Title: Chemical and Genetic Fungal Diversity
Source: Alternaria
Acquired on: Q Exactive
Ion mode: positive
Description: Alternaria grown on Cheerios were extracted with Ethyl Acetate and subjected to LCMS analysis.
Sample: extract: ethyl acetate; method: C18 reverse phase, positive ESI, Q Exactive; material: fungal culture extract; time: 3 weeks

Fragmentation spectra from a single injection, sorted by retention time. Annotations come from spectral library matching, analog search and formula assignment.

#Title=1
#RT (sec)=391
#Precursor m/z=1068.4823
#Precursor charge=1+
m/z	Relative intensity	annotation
155.070	100.00	C8H11O3+
241.106	18.95	C12H17O5+
259.117	11.93	C12H19O6+
345.153	11.31	C16H25O8+
87.044	9.45	C4H7O2+
173.080	8.64	C8H13O4+
327.143	6.20	C16H23O7+
431.190	5.51	C20H31O10+
156.073	3.39
517.226	2.02
//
C48H78NO25+; most likely C48H74O25 as [M+NH4]+. No structure assigned. Class: Carboxylic acids and derivatives. (p = 0.90).
Possible structures for C48H74O25 [M+NH4]+ (probability): CC(O)CC(=O)OC(C)CC(=O)OC(C)CC(=O)OC(C)CC(=O)OC(C)CC(=O)OC(C)CC(=O)OC(C)CC(=O)OC(C)CC(=O)OC(C)CC(=O)OC(C)CC(=O)OC(C)CC(=O)OC(C)CC(=O)O (in silico): 0.21 | something else: 0.79

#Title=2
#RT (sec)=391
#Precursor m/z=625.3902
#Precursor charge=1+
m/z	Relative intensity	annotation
625.390	100.00	precursor
563.390	62.30	C31H56NaO7+ loss of CH2O3
147.116	15.17	C11H15+
85.028	15.09	C4H5O2+
564.394	11.12
453.281	10.92	C23H42NaO7+ loss of C9H16O3
607.381	8.85	C32H56NaO9+ loss of H2O
203.052	8.49	C6H12NaO6+
109.101	7.98	C8H13+
201.037	7.46	C6H10NaO6+
127.039	5.53	C6H7O3+
69.033	5.42	C4H5O+
551.354	5.27
109.028	4.84	C6H5O2+
187.060	4.84	C8H11O5+
257.189	4.79	C18H25O+
145.049	4.28	C6H9O4+
121.101	4.27
161.132	4.19	C12H17+
185.042	4.15	C6H10NaO5+
81.033	3.81	C5H5O+
229.194	3.74	C17H25+
545.380	3.63	C31H54NaO6+ loss of CH4O4
187.148	3.46	C14H19+
137.096	3.45	C9H13O+
169.047	3.40	C6H10NaO4+
113.021	3.02	C3H6NaO3+
145.101	2.98	C11H13+
//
C32H58NaO10+; most likely C32H58O10 as [M+Na]+. No structure assigned. (p = 0.93).
Possible structures for C32H58O10 [M+Na]+ (probability): Bionectriol B, CCC(C)CC(C)CC(C)C(OC1OC(CO)C(O)C(O)C1O)C(C)C=C(C)C(O)C(C)C=C(C)C(O)C(C)C(=O)O: 0.22 | something else: 0.78

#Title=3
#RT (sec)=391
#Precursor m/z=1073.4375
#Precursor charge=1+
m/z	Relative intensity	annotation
281.099	100.00	C12H18NaO6+
1073.437	99.12	precursor
367.135	68.90	C16H24NaO8+
195.062	48.12	C8H12NaO4+
453.172	43.36	C20H30NaO10+
539.208	28.10
625.244	18.96	C28H42NaO14+
711.280	13.76	C32H48NaO16+
299.109	11.29	C12H20NaO7+
385.146	10.33	C16H26NaO9+
471.182	9.62	C20H32NaO11+
557.219	8.97
643.255	8.06	C28H44NaO15+
797.316	7.92	C36H54NaO18+
213.073	7.71	C8H14NaO5+
729.290	6.47	C32H50NaO17+
282.102	6.15
368.138	5.64
883.353	5.46	C40H60NaO20+ loss of C8H14O5
454.175	4.67
815.326	4.23	C36H56NaO19+
969.391	3.68
540.212	3.39
901.363	3.31
626.247	3.17
987.401	2.55
712.282	2.54
196.066	2.04
//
C48H74NaO25+; most likely C48H74O25 as [M+Na]+. No structure assigned. Class: Carboxylic acids and derivatives. (p = 0.92).
Possible structures for C48H74O25 [M+Na]+ (probability): CC(O)CC(=O)OC(C)CC(=O)OC(C)CC(=O)OC(C)CC(=O)OC(C)CC(=O)OC(C)CC(=O)OC(C)CC(=O)OC(C)CC(=O)OC(C)CC(=O)OC(C)CC(=O)OC(C)CC(=O)OC(C)CC(=O)O (in silico): 0.22 | something else: 0.78

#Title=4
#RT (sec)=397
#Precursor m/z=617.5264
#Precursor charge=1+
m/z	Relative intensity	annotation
95.085	100.00	C7H11+
109.101	87.84	C8H13+
81.070	84.18	C6H9+
121.101	77.20
135.117	60.60	C10H15+
107.085	56.49	C8H11+
147.116	49.83	C11H15+
149.132	46.95	C11H17+
119.085	45.07	C9H11+
161.132	44.26	C12H17+
123.117	44.14	C9H15+
159.116	41.21	C12H15+
93.070	38.31	C7H9+
133.101	37.62	C10H13+
617.528	36.94	precursor
173.132	35.23	C13H17+
187.148	34.03	C14H19+
145.101	30.22	C11H13+
127.111	29.69	C8H15O+
105.070	29.61	C8H9+
153.127	29.52	C10H17O+
175.148	28.69	C13H19+
201.163	27.83	C15H21+
163.148	27.44	C12H19+
189.163	24.00	C14H21+
113.096	22.13	C7H13O+
215.179	20.73	C16H23+
203.179	20.61	C15H23+
//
Precursor ion composition C43H69O2+; no structure assigned.

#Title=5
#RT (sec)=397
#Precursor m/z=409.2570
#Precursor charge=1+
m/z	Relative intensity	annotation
147.116	100.00	C11H15+
109.101	48.05	C8H13+
121.101	42.92
229.195	40.94	C17H25+ loss of C6H12O6
187.148	37.77	C14H19+
161.132	35.89	C12H17+
257.189	23.77	C18H25O+ loss of C5H12O5
173.132	21.64	C13H17+
119.085	19.10	C9H11+
137.096	17.99	C9H13O+
113.059	17.31	C6H9O2+
107.085	16.66	C8H11+
159.116	16.49	C12H15+
145.101	16.09	C11H13+
239.179	15.89
133.101	15.22	C10H13+
69.070	12.84	C5H9+
135.117	12.63	C10H15+
201.163	12.07	C15H21+
95.085	11.74	C7H11+
149.132	9.81	C11H17+
275.200	8.62	C18H27O2+ loss of C5H10O4
67.054	7.90	C5H7+
148.120	7.18
147.080	6.93	C10H11O+
83.085	6.84	C6H11+
175.112	6.37	C12H15O+
123.117	6.29	C9H15+
//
C23H37O6+; most likely C23H36O6 as [M+H]+. No structure assigned. (p = 0.97)

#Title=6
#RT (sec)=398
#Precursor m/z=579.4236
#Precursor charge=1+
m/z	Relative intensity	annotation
121.101	100.00
147.117	58.94	C11H15+
69.070	41.97	C5H9+
193.122	23.72	C12H17O2+
233.226	23.14	C17H29+
83.085	22.95	C6H11+
107.085	22.49	C8H11+
163.148	22.16	C12H19+
175.111	19.52	C12H15O+
113.059	18.86	C6H9O2+
95.085	18.46	C7H11+
109.101	18.32	C8H13+
149.096	18.09	C10H13O+
149.132	17.46	C11H17+
299.273	16.61	C22H35+
173.132	16.43	C13H17+
123.117	14.87	C9H15+
177.127	14.27	C12H17O+
187.148	14.18	C14H19+
135.117	14.04	C10H15+
119.085	13.18	C9H11+
159.116	13.15	C12H15+
81.070	12.59	C6H9+
57.070	11.79	C4H9+
137.132	11.68	C10H17+
69.033	11.35	C4H5O+
133.101	10.90	C10H13+
165.127	10.40	C11H17O+
//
C34H59O7+; most likely C34H58O7 as [M+H]+. No structure assigned. (p = 0.75)

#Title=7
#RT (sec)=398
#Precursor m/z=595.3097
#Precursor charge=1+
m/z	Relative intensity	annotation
85.028	100.00	C4H5O2+
121.101	95.41
147.117	91.65	C11H15+
109.101	68.55	C8H13+
69.033	61.04	C4H5O+
177.127	51.12	C12H17O+
161.132	49.66	C12H17+
107.085	46.90	C8H11+
69.070	46.85	C5H9+
149.132	46.73	C11H17+
159.117	38.77	C12H15+
135.117	34.81	C10H15+
133.101	34.38	C10H13+
145.049	34.20	C6H9O4+
123.117	32.69	C9H15+
173.132	32.10	C13H17+
257.189	31.49	C18H25O+
95.085	30.54	C7H11+
122.104	29.71
109.028	29.39	C6H5O2+
187.060	29.20	C8H11O5+
119.085	29.10	C9H11+
187.148	28.47	C14H19+
127.039	27.39	C6H7O3+
81.033	27.32	C5H5O+
178.130	27.03
57.070	24.51	C4H9+
83.085	24.07	C6H11+
//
Best ion formula, uncertain: C31H47O11+. (p = 0.79)

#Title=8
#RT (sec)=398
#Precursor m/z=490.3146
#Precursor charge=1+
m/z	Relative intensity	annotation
256.096	100.00	C15H14NO3+
454.294	85.94	C28H40NO4+ loss of 2 H2O
472.304	68.60	C28H42NO5+ loss of H2O
274.107	59.57	C15H16NO4+
230.081	55.76	C13H12NO3+
292.117	47.36	C15H18NO5+ loss of C13H26O
490.316	33.06	precursor
248.091	27.76	C13H14NO4+
436.283	22.88	C28H38NO3+ loss of 3 H2O
123.117	18.33	C9H15+
216.065	17.38	C12H10NO3+
95.085	15.69
202.086	15.12	C12H12NO2+
473.308	14.71
220.097	14.04	C12H14NO3+
455.298	13.68
109.101	12.88	C8H13+
298.143	12.24
69.070	11.71
257.100	10.53
324.159	10.05
246.112	9.97	C14H16NO3+
228.101	9.67	C14H14NO2+
296.127	9.44
316.154	9.13	C18H22NO4+ loss of C10H22O2
97.101	9.06
286.142	8.90	C17H20NO3+
342.170	8.77
//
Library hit: CCC(C)CC(C)C=C(C)C1OC(c2c(O)c(C3(O)CCC(=O)CC3O)cn(C)c2=O)CCC1C; C28H43NO6; [M+H]+. No standard was run, so an isomer is possible. Compound class: Prenol lipids.
